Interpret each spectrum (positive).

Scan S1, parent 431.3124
medium, 5-20%: 88.0402,97.1000 [C7H13+],116.0332 [C4H6NO3+],187.0698 [C7H11N2O4+],299.2839,308.2594,309.2625,327.2721,395.2897 [C22H39N2O4+ (loss of 2 H2O)],414.3036 | tall, >20%: 106.0486 [C3H8NO3+],145.0603 [C5H9N2O3+],163.0704 [C5H11N2O4+],251.2334,280.2619 [C18H34NO+],298.2749,326.2705,413.3000 [C22H41N2O5+ (loss of H2O)]
-> C22H43N2O6+; most likely C22H42N2O6 as [M+H]+. No structure assigned. Likely class: Carboxylic acids and derivatives. Confidence 0.97. RT = 4.8 min.
Structure candidates for C22H42N2O6 [M+H]+, most likely first: N-3-hydroxy-13-methyl-hexadecanoyl glycyl-serine, CC(C)CCCCCCCCCCCC(O)CC(=O)NCC(=O)NC(CO)C(=O)O: 46%; CCCCCCCCCCCCCCC(O)CC(=O)NCC(=O)NC(CO)C(=O)O (in silico): 4%; other: 50%

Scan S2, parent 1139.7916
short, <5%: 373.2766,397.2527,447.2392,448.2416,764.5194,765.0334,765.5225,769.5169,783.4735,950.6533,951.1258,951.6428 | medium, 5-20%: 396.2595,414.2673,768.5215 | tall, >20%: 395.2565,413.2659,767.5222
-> Not annotated. RT = 4.9 min

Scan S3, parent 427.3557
medium, 5-20%: 95.0826,149.1327,161.1304 [C12H17+],163.1448,173.1325 [C13H17+],189.1629 [C14H21+],193.1592,203.1770 [C15H23+],219.1718 [C15H23O+],370.3181,425.2938 | tall, >20%: 111.0788 [C7H11O+],175.1466 [C13H19+],177.1629 [C13H21+],369.3163,397.3445 [C28H45O+ (loss of CH2O)],409.3445 [C29H45O+ (loss of H2O)],427.3573 [C29H47O2+ (precursor)]
-> Best ion formula, uncertain: C29H47O2+. Confidence 0.89. RT = 5.0 min

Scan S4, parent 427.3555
medium, 5-20%: 95.0835,121.0983,397.3479 | tall, >20%: 111.0796 [C7H11O+],119.0844 [C9H11+],161.1309 [C12H17+],175.1461 [C13H19+],177.1617 [C13H21+],187.1448,189.1617 [C14H21+],193.1613,201.1637 [C15H21+],219.1720 [C15H23O+],233.1896 [C16H25O+],369.3152 [C26H41O+ (loss of C3H6O)],409.3452 [C29H45O+ (loss of H2O)],410.3534 [C29H46O+•],427.3569 [C29H47O2+ (precursor)]
-> Ion formula C29H47O2+; adduct and structure open. Confidence 1.00. RT = 5.0 min

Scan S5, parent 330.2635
short, <5%: 77.0396,95.0843 [C7H11+],97.0642 [C6H9O+],107.0825,123.1161 [C9H15+],137.1311 [C10H17+],266.2487 | medium, 5-20%: 81.0684 [C6H9+],83.0835,97.0998 [C7H13+],121.1003 [C9H13+],135.1162 [C10H15+],313.2610,330.2624 [C18H36NO4+ (precursor)] | tall, >20%: 76.0381 [C2H6NO2+],219.2089 [C16H27+],237.2231,312.2524 [C18H34NO3+ (loss of H2O)]
-> 3-hydroxyhexadecanoyl glycine, C18H35NO4, [M+H]+, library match (level 2). SMILES CCCCCCCCCCCCCC(O)CC(=O)NCC(=O)O Branching and double-bond position are not determined by this spectrum. Class: Organic acids and derivatives / Carboxylic acids and derivatives. RT = 5.0 min

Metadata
Sample origin: Homo sapiens
Instrument: maXis
Method: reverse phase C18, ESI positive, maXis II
Material: feces
Extract: methanol-water (1:1)
Clinical group: healthy
Title: twin study
Tags: fecal, NAFLD, twins
